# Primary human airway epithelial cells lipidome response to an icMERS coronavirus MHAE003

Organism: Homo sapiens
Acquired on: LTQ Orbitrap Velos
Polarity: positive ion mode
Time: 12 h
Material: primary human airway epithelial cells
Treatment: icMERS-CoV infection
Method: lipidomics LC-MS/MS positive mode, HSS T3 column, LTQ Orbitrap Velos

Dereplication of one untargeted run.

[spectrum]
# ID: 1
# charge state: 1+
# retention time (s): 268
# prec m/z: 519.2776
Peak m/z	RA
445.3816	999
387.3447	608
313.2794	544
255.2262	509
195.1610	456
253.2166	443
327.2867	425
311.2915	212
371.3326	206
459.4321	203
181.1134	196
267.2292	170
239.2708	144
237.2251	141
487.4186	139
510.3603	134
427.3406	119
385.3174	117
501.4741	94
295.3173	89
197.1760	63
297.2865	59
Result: No annotation.

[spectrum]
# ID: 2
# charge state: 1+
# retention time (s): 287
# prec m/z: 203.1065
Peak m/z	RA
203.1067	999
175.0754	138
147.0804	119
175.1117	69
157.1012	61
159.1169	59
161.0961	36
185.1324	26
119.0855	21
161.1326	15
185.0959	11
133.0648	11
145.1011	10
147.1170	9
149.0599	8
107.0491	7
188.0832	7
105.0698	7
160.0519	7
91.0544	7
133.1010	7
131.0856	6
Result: Ion formula C13H15O2+; adduct and structure open. Confidence 0.99.
Assigned peaks: 91.0544 C7H7+ | 105.0698 C8H9+ loss of C5H6O2 | 107.0491 C7H7O+ loss of C6H8O | 119.0855 C9H11+ loss of C4H4O2 | 131.0856 C10H11+ loss of C3H4O2 | 133.0648 C9H9O+ loss of C4H6O | 133.1010 C10H13+ loss of C3H2O2 | 145.1011 C11H13+ loss of C2H2O2 | 147.0804 C10H11O+ loss of C3H4O | 147.1170 C11H15+ loss of C2O2 | 149.0599 C9H9O2+ loss of C4H6 | 157.1012 C12H13+ loss of CH2O2 | 159.1169 C12H15+ loss of CO2 | 161.0961 C11H13O+ loss of C2H2O | 175.0754 C11H11O2+ loss of C2H4 | 175.1117 C12H15O+ loss of CO | 185.0959 C13H13O+ loss of H2O | 203.1067 C13H15O2+ precursor

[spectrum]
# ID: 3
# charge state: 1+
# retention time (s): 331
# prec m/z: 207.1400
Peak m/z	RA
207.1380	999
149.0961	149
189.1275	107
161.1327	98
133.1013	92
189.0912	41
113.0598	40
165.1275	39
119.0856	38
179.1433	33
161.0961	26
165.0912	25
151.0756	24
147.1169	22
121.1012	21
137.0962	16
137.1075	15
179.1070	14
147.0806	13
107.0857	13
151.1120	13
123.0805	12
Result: Ion formula C13H19O2+; adduct and structure open. Confidence 0.92.
Assigned peaks: 107.0857 C8H11+ | 113.0598 C6H9O2+ loss of C7H10 | 119.0856 C9H11+ loss of C4H8O2 | 121.1012 C9H13+ loss of C4H6O2 | 123.0805 C8H11O+ loss of C5H8O | 133.1013 C10H13+ loss of C3H6O2 | 137.0962 C9H13O+ loss of C4H6O | 147.0806 C10H11O+ loss of C3H8O | 147.1169 C11H15+ loss of C2H4O2 | 149.0961 C10H13O+ loss of C3H6O | 151.0756 C9H11O2+ loss of C4H8 | 151.1120 C10H15O+ loss of C3H4O | 161.0961 C11H13O+ loss of C2H6O | 161.1327 C12H17+ loss of CH2O2 | 165.0912 C10H13O2+ loss of C3H6 | 165.1275 C11H17O+ loss of C2H2O | 179.1070 C11H15O2+ loss of C2H4 | 179.1433 C12H19O+ loss of CO | 189.1275 C13H17O+ loss of H2O | 207.1380 C13H19O2+ precursor

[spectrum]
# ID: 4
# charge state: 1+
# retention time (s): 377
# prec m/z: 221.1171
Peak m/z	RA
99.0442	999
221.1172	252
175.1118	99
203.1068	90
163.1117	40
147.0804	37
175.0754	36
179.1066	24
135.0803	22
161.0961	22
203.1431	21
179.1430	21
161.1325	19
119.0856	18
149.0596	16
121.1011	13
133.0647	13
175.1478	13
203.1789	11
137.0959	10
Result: Ion formula C13H17O3+; adduct and structure open. Confidence 1.00.
Assigned peaks: 99.0442 C5H7O2+ | 175.1118 C12H15O+ loss of CH2O2 | 203.1068 C13H15O2+ loss of H2O | 221.1172 C13H17O3+ precursor

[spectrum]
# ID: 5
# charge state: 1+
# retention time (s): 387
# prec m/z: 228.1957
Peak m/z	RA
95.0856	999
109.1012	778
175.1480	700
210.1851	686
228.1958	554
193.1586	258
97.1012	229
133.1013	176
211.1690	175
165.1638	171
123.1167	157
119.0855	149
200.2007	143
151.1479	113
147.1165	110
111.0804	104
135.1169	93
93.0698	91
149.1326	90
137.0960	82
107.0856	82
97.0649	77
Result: Ion formula C13H26NO2+; adduct and structure open. Likely class: Fatty Acyls. Confidence 1.00.
Assigned peaks: 93.0698 C7H9+ | 95.0856 C7H11+ | 97.0649 C6H9O+ | 97.1012 C7H13+ | 107.0856 C8H11+ | 109.1012 C8H13+ | 111.0804 C7H11O+ | 119.0855 C9H11+ | 123.1167 C9H15+ | 133.1013 C10H13+ loss of C3H13NO2 | 135.1169 C10H15+ loss of C3H11NO2 | 147.1165 C11H15+ loss of C2H11NO2 | 149.1326 C11H17+ loss of C2H9NO2 | 151.1479 C11H19+ loss of C2H7NO2 | 165.1638 C12H21+ loss of CH5NO2 | 175.1480 C13H19+ loss of 2 H2O + NH3 | 193.1586 C13H21O+ loss of H2O + NH3 | 200.2007 C12H26NO+ loss of CO | 210.1851 C13H24NO+ loss of H2O | 211.1690 C13H23O2+ loss of NH3 | 228.1958 C13H26NO2+ precursor

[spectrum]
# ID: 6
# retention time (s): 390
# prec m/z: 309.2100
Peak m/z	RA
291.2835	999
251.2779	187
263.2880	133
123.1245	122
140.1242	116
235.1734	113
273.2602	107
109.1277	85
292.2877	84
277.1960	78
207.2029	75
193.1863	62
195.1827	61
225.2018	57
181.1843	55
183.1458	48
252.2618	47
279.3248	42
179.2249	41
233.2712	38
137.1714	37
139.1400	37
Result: Unassigned.

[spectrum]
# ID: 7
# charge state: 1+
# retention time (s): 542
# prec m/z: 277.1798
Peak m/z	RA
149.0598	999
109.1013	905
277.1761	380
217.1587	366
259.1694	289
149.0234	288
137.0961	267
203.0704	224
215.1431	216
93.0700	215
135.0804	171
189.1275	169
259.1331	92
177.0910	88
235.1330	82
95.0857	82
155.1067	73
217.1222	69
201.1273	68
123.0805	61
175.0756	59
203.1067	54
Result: Ion formula C17H25O3+; adduct and structure open. Confidence 1.00.
Assigned peaks: 93.0700 C7H9+ | 95.0857 C7H11+ | 109.1013 C8H13+ | 123.0805 C8H11O+ | 135.0804 C9H11O+ | 137.0961 C9H13O+ | 149.0234 C8H5O3+ | 149.0598 C9H9O2+ | 155.1067 C9H15O2+ | 175.0756 C11H11O2+ | 177.0910 C11H13O2+ | 189.1275 C13H17O+ loss of C4H8O2 | 201.1273 C14H17O+ loss of C3H8O2 | 203.1067 C13H15O2+ loss of C4H10O | 215.1431 C15H19O+ loss of C2H6O2 | 217.1222 C14H17O2+ loss of C3H8O | 217.1587 C15H21O+ loss of C2H4O2 | 235.1330 C14H19O3+ loss of C3H6 | 259.1694 C17H23O2+ loss of H2O

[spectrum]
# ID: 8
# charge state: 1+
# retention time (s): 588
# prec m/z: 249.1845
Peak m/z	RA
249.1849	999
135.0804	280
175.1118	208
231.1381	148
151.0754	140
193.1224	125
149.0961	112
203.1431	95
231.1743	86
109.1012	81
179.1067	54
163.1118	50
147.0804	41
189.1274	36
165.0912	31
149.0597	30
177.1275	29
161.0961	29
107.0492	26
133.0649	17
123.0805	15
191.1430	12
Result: Ion C16H25O2+, likely [M+H]+ of C16H24O2; structure open. Confidence 0.98.
Assigned peaks: 107.0492 C7H7O+ | 109.1012 C8H13+ | 123.0805 C8H11O+ | 133.0649 C9H9O+ | 135.0804 C9H11O+ | 147.0804 C10H11O+ | 149.0597 C9H9O2+ | 149.0961 C10H13O+ | 151.0754 C9H11O2+ loss of C7H14 | 161.0961 C11H13O+ loss of C5H12O | 163.1118 C11H15O+ loss of C5H10O | 165.0912 C10H13O2+ loss of C6H12 | 175.1118 C12H15O+ loss of C4H10O | 177.1275 C12H17O+ loss of C4H8O | 179.1067 C11H15O2+ loss of C5H10 | 189.1274 C13H17O+ loss of C3H8O | 191.1430 C13H19O+ loss of C3H6O | 193.1224 C12H17O2+ loss of C4H8 | 203.1431 C14H19O+ loss of C2H6O | 231.1743 C16H23O+ loss of H2O | 249.1849 C16H25O2+ precursor

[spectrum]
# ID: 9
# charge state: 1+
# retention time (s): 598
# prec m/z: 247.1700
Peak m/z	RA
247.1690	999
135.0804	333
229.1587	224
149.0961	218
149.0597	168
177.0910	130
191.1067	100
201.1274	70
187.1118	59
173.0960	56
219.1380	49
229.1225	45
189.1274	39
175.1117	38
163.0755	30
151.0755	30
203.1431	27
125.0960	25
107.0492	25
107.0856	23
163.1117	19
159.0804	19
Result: Ion formula C16H23O2+; adduct and structure open. Confidence 1.00.
Assigned peaks: 107.0492 C7H7O+ | 107.0856 C8H11+ | 125.0960 C8H13O+ | 135.0804 C9H11O+ | 149.0597 C9H9O2+ loss of C7H14 | 149.0961 C10H13O+ loss of C6H10O | 151.0755 C9H11O2+ loss of C7H12 | 159.0804 C11H11O+ loss of C5H12O | 163.0755 C10H11O2+ loss of C6H12 | 163.1117 C11H15O+ loss of C5H8O | 173.0960 C12H13O+ loss of C4H10O | 175.1117 C12H15O+ loss of C4H8O | 177.0910 C11H13O2+ loss of C5H10 | 187.1118 C13H15O+ loss of C3H8O | 189.1274 C13H17O+ loss of C3H6O | 191.1067 C12H15O2+ loss of C4H8 | 201.1274 C14H17O+ loss of C2H6O | 203.1431 C14H19O+ loss of C2H4O | 219.1380 C14H19O2+ loss of C2H4 | 229.1587 C16H21O+ loss of H2O | 247.1690 C16H23O2+ precursor

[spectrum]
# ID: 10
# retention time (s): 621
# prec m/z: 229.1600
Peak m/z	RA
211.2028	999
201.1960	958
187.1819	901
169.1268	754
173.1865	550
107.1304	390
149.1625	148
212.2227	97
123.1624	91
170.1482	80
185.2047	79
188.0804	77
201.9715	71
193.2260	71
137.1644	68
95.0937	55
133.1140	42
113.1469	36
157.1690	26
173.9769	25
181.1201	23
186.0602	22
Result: Unassigned.

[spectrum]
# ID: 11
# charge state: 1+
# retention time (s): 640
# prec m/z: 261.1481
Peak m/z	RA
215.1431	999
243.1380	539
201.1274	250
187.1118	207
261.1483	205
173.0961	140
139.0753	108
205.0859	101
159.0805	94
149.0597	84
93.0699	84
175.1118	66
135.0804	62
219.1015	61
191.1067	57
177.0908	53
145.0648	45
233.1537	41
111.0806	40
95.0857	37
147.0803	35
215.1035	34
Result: Level 3: related to the [M+H-H2O]+ ion of parthenolide, C=C1C(=O)OC2C1CCC(C)=CCCC1(C)OC21, with +CH2O (+30.0106 Da). Ion formula C16H21O3+. Treat the relationship as a lead only.
Assigned peaks: 93.0699 C7H9+ | 95.0857 C7H11+ | 111.0806 C7H11O+ | 135.0804 C9H11O+ | 147.0803 C10H11O+ | 149.0597 C9H9O2+ | 159.0805 C11H11O+ | 173.0961 C12H13O+ loss of C4H8O2 | 175.1118 C12H15O+ loss of C4H6O2 | 177.0908 C11H13O2+ loss of C5H8O | 187.1118 C13H15O+ loss of C3H6O2 | 191.1067 C12H15O2+ loss of C4H6O | 201.1274 C14H17O+ loss of C2H4O2 | 205.0859 C12H13O3+ loss of C4H8 | 215.1431 C15H19O+ loss of CH2O2 | 219.1015 C13H15O3+ loss of C3H6 | 233.1537 C15H21O2+ loss of CO | 243.1380 C16H19O2+ loss of H2O | 261.1483 C16H21O3+ precursor

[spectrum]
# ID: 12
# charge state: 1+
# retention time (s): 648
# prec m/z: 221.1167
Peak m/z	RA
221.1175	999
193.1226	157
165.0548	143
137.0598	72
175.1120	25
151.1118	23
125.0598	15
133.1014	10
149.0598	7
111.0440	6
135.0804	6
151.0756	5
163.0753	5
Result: Ion formula C13H17O3+; adduct and structure open. Confidence 1.00.
Assigned peaks: 125.0598 C7H9O2+ loss of C6H8O | 133.1014 C10H13+ loss of C3H4O3 | 137.0598 C8H9O2+ loss of C5H8O | 149.0598 C9H9O2+ loss of C4H8O | 151.1118 C10H15O+ loss of C3H2O2 | 165.0548 C9H9O3+ loss of C4H8 | 175.1120 C12H15O+ loss of CH2O2 | 193.1226 C12H17O2+ loss of CO | 221.1175 C13H17O3+ precursor

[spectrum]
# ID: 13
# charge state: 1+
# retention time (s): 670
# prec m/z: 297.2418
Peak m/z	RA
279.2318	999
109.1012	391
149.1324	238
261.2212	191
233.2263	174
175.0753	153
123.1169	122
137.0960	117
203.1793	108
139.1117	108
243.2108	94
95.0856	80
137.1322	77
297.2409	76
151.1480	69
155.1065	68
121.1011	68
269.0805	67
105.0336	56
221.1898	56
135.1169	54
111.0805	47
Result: Ion C18H33O3+, likely [M+H]+ of C18H32O3; structure open. Confidence 0.77.
Assigned peaks: 95.0856 C7H11+ | 105.0336 C7H5O+ | 109.1012 C8H13+ | 111.0805 C7H11O+ | 121.1011 C9H13+ | 123.1169 C9H15+ | 135.1169 C10H15+ | 137.0960 C9H13O+ | 137.1322 C10H17+ | 139.1117 C9H15O+ | 149.1324 C11H17+ | 151.1480 C11H19+ | 155.1065 C9H15O2+ | 203.1793 C15H23+ loss of C3H10O3 | 221.1898 C15H25O+ loss of C3H8O2 | 233.2263 C17H29+ loss of CH2O2 + H2O | 243.2108 C18H27+ loss of 3 H2O | 261.2212 C18H29O+ loss of 2 H2O | 279.2318 C18H31O2+ loss of H2O | 297.2409 C18H33O3+ precursor

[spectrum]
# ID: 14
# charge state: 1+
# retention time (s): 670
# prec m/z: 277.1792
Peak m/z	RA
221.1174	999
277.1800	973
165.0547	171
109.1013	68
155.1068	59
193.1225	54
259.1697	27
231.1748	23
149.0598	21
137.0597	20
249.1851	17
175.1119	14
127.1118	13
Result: Ion formula C17H25O3+; adduct and structure open. Confidence 1.00.
Assigned peaks: 109.1013 C8H13+ | 155.1068 C9H15O2+ | 165.0547 C9H9O3+ | 193.1225 C12H17O2+ loss of C5H8O | 221.1174 C13H17O3+ loss of C4H8 | 277.1800 C17H25O3+ precursor

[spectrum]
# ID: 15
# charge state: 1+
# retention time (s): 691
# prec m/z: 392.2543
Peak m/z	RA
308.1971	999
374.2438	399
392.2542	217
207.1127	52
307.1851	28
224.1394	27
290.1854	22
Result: Ion C21H34N3O4+, likely [M+H]+ of C21H33N3O4; structure open. Likely class: Benzene and substituted derivatives. Confidence 0.99.
Possible structures for C21H33N3O4 [M+H]+ (probability): CC(C)(C)C(=O)Nc1cc(NC(=O)C(C)(C)C)c(O)c(NC(=O)C(C)(C)C)c1 (in silico) (0.04) | CC(C)CC(=O)Nc1cc(NC(=O)CC(C)C)c(O)c(NC(=O)CC(C)C)c1 (in silico) (0.04) | CCCCC(=O)Nc1cc(NC(=O)CCCC)c(O)c(NC(=O)CCCC)c1 (in silico) (0.03) | something else (0.89)
Assigned peaks: 207.1127 C11H15N2O2+ | 308.1971 C16H26N3O3+ loss of C5H8O | 374.2438 C21H32N3O3+ loss of H2O | 392.2542 C21H34N3O4+ precursor

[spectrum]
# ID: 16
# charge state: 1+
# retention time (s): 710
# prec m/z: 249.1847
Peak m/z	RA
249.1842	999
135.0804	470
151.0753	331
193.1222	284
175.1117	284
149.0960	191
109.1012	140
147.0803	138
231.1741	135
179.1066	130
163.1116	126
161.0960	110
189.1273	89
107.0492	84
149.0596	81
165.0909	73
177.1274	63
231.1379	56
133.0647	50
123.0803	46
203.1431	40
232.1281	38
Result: Ion C16H25O2+, likely [M+H]+ of C16H24O2; structure open. Confidence 0.97.
Assigned peaks: 107.0492 C7H7O+ | 109.1012 C8H13+ | 123.0803 C8H11O+ | 133.0647 C9H9O+ | 135.0804 C9H11O+ | 147.0803 C10H11O+ | 149.0596 C9H9O2+ | 149.0960 C10H13O+ | 151.0753 C9H11O2+ loss of C7H14 | 161.0960 C11H13O+ loss of C5H12O | 163.1116 C11H15O+ loss of C5H10O | 165.0909 C10H13O2+ loss of C6H12 | 175.1117 C12H15O+ loss of C4H10O | 177.1274 C12H17O+ loss of C4H8O | 179.1066 C11H15O2+ loss of C5H10 | 189.1273 C13H17O+ loss of C3H8O | 193.1222 C12H17O2+ loss of C4H8 | 203.1431 C14H19O+ loss of C2H6O | 231.1741 C16H23O+ loss of H2O | 249.1842 C16H25O2+ precursor

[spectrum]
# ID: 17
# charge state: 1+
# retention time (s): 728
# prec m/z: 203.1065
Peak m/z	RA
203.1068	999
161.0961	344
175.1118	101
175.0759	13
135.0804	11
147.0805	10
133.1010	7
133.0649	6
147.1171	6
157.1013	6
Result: Ion formula C13H15O2+; adduct and structure open. Confidence 1.00.
Assigned peaks: 161.0961 C11H13O+ loss of C2H2O | 175.1118 C12H15O+ loss of CO | 203.1068 C13H15O2+ precursor

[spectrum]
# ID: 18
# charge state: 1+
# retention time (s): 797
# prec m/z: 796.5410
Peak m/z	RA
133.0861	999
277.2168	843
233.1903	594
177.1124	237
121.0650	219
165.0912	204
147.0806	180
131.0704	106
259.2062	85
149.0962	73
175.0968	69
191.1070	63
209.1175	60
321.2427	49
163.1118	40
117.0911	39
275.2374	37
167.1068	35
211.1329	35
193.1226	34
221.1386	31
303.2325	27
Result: Ion C40H78NO14+, likely [M+NH4]+ of C40H74O14; structure open. Confidence 0.92.
Possible structures for C40H74O14 [M+NH4]+ (probability): Triton X-100.13, CC(C)(C)CC(C)(C)c1ccc(OCCOCCOCCOCCOCCOCCOCCOCCOCCOCCOCCOCCOCCO)cc1 (0.46) | CCCCCCCCc1ccc(OCCOCCOCCOCCOCCOCCOCCOCCOCCOCCOCCOCCOCCO)cc1 (0.13) | something else (0.41)
Assigned peaks: 121.0650 C8H9O+ | 131.0704 C6H11O3+ | 133.0861 C6H13O3+ | 147.0806 C10H11O+ | 149.0962 C10H13O+ | 165.0912 C10H13O2+ | 175.0968 C8H15O4+ | 177.1124 C8H17O4+ | 191.1070 C12H15O2+ | 209.1175 C12H17O3+ | 233.1903 C16H25O+ | 259.2062 C18H27O+ | 277.2168 C18H29O2+ | 321.2427 C20H33O3+

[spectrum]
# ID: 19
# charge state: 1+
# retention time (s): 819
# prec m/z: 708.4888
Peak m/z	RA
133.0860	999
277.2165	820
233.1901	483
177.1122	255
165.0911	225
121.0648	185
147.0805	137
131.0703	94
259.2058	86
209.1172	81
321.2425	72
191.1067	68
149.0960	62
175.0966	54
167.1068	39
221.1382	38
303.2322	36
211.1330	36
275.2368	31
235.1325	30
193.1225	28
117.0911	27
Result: Ion C36H70NO12+, likely [M+NH4]+ of C36H66O12; structure open. Confidence 0.90.
Possible structures for C36H66O12 [M+NH4]+ (probability): Octoxynol-11, CC(C)(C)CC(C)(C)c1ccc(OCCOCCOCCOCCOCCOCCOCCOCCOCCOCCOCCO)cc1 (0.44) | CCCCCCCCc1ccc(OCCOCCOCCOCCOCCOCCOCCOCCOCCOCCOCCO)cc1 (0.20) | something else (0.36)
Assigned peaks: 121.0648 C8H9O+ | 131.0703 C6H11O3+ | 133.0860 C6H13O3+ | 147.0805 C10H11O+ | 149.0960 C10H13O+ | 165.0911 C10H13O2+ | 175.0966 C8H15O4+ | 177.1122 C8H17O4+ | 191.1067 C12H15O2+ | 209.1172 C12H17O3+ | 233.1901 C16H25O+ | 259.2058 C18H27O+ | 277.2165 C18H29O2+ | 321.2425 C20H33O3+

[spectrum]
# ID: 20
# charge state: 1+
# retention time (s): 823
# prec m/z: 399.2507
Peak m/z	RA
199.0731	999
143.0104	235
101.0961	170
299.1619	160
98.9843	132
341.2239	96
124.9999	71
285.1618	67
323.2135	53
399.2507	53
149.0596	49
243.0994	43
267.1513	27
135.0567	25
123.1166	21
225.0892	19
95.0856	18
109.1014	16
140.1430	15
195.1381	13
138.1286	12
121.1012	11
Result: Tentative: Tri(butoxyethyl)phosphate (C18H39O7P, [M+H]+), O=P(OCCOCCCC)(OCCOCCCC)OCCOCCCC, or a close isomer.
Assigned peaks: 124.9999 C2H6O4P+ | 143.0104 C2H8O5P+ | 199.0731 C6H16O5P+ | 225.0892 C8H18O5P+ | 243.0994 C8H20O6P+ | 299.1619 C12H28O6P+ | 399.2507 C18H40O7P+ precursor

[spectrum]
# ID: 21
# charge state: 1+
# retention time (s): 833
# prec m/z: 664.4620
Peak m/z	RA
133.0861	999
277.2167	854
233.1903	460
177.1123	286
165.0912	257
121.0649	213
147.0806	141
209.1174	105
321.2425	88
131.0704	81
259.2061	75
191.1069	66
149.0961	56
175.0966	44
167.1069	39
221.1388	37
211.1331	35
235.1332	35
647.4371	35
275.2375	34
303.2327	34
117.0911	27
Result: Ion C34H66NO11+, likely [M+NH4]+ of C34H62O11; structure open. Confidence 0.97.
Possible structures for C34H62O11 [M+NH4]+ (probability): Oxtoxynol-10, CC(C)(C)CC(C)(C)c1ccc(OCCOCCOCCOCCOCCOCCOCCOCCOCCOCCO)cc1 (0.47) | CCCCCCCCc1ccc(OCCOCCOCCOCCOCCOCCOCCOCCOCCOCCO)cc1 (0.09) | CCCCCC(C)(C)c1ccc(OCCOCCOCCOCCOCCOCCOCCOCCOCCOCCO)cc1 (0.03) | something else (0.41)
Assigned peaks: 121.0649 C8H9O+ | 131.0704 C6H11O3+ | 133.0861 C6H13O3+ | 147.0806 C10H11O+ | 149.0961 C10H13O+ | 165.0912 C10H13O2+ | 175.0966 C8H15O4+ | 177.1123 C8H17O4+ | 191.1069 C12H15O2+ | 209.1174 C12H17O3+ | 233.1903 C16H25O+ | 259.2061 C18H27O+ | 277.2167 C18H29O2+ | 321.2425 C20H33O3+

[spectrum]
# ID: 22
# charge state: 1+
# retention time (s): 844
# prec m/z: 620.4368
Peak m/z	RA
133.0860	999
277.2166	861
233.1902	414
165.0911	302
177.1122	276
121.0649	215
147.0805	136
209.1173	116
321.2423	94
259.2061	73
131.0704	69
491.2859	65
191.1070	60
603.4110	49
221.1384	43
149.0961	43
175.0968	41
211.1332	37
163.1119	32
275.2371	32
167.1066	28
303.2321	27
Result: Ion C32H62NO10+, likely [M+NH4]+ of C32H58O10; structure open. Confidence 1.00.
Possible structures for C32H58O10 [M+NH4]+ (probability): Igepal CA, CC(C)(C)CC(C)(C)c1ccc(OCCOCCOCCOCCOCCOCCOCCOCCOCCO)cc1 (0.44) | CCCCCCCCc1ccc(OCCOCCOCCOCCOCCOCCOCCOCCOCCO)cc1 (0.14) | something else (0.42)
Assigned peaks: 121.0649 C8H9O+ | 131.0704 C6H11O3+ | 133.0860 C6H13O3+ | 147.0805 C10H11O+ | 149.0961 C10H13O+ | 165.0911 C10H13O2+ | 175.0968 C8H15O4+ | 177.1122 C8H17O4+ | 191.1070 C12H15O2+ | 209.1173 C12H17O3+ | 221.1384 C10H21O5+ | 233.1902 C16H25O+ | 259.2061 C18H27O+ | 277.2166 C18H29O2+ | 321.2423 C20H33O3+ | 491.2859 C24H43O10+ | 603.4110 C32H59O10+ loss of NH3

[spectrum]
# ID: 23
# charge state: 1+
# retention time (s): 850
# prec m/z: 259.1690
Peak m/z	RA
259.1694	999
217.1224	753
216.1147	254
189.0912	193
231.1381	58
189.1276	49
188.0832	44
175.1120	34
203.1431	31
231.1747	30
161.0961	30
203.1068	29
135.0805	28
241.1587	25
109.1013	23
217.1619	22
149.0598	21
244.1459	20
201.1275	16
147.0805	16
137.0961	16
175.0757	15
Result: Ion formula C17H23O2+; adduct and structure open. Confidence 1.00.
Assigned peaks: 161.0961 C11H13O+ loss of C6H10O | 175.1120 C12H15O+ loss of C5H8O | 189.0912 C12H13O2+ loss of C5H10 | 189.1276 C13H17O+ loss of C4H6O | 203.1431 C14H19O+ loss of C3H4O | 216.1147 C14H16O2+• | 217.1224 C14H17O2+ loss of C3H6 | 231.1381 C15H19O2+ loss of C2H4 | 231.1747 C16H23O+ loss of CO | 259.1694 C17H23O2+ precursor

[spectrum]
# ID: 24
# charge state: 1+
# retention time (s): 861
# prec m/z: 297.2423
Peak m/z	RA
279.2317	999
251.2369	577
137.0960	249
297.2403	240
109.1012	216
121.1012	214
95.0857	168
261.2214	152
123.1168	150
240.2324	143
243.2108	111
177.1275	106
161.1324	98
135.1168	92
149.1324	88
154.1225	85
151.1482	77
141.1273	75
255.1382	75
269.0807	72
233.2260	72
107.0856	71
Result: Ion formula C18H33O3+; adduct and structure open. Confidence 1.00.
Assigned peaks: 95.0857 C7H11+ | 107.0856 C8H11+ | 109.1012 C8H13+ | 121.1012 C9H13+ | 123.1168 C9H15+ | 135.1168 C10H15+ | 137.0960 C9H13O+ | 141.1273 C9H17O+ | 149.1324 C11H17+ | 151.1482 C11H19+ | 161.1324 C12H17+ | 233.2260 C17H29+ loss of CH2O2 + H2O | 243.2108 C18H27+ loss of 3 H2O | 251.2369 C17H31O+ loss of CH2O2 | 261.2214 C18H29O+ loss of 2 H2O | 279.2317 C18H31O2+ loss of H2O | 297.2403 C18H33O3+ precursor

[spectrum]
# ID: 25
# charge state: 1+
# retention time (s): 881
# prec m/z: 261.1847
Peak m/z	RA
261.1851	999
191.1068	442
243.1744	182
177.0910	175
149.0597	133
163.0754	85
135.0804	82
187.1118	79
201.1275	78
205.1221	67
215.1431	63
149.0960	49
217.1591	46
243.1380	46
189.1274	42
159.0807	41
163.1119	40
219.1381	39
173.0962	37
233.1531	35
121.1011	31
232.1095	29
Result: Ion C17H25O2+, likely [M+H]+ of C17H24O2; structure open. Confidence 0.85.
Assigned peaks: 121.1011 C9H13+ | 135.0804 C9H11O+ | 149.0597 C9H9O2+ | 149.0960 C10H13O+ | 159.0807 C11H11O+ | 163.0754 C10H11O2+ loss of C7H14 | 163.1119 C11H15O+ loss of C6H10O | 173.0962 C12H13O+ loss of C5H12O | 177.0910 C11H13O2+ loss of C6H12 | 187.1118 C13H15O+ loss of C4H10O | 189.1274 C13H17O+ loss of C4H8O | 191.1068 C12H15O2+ loss of C5H10 | 201.1275 C14H17O+ loss of C3H8O | 205.1221 C13H17O2+ loss of C4H8 | 215.1431 C15H19O+ loss of C2H6O | 217.1591 C15H21O+ loss of C2H4O | 219.1381 C14H19O2+ loss of C3H6 | 233.1531 C15H21O2+ loss of C2H4 | 243.1744 C17H23O+ loss of H2O | 261.1851 C17H25O2+ precursor
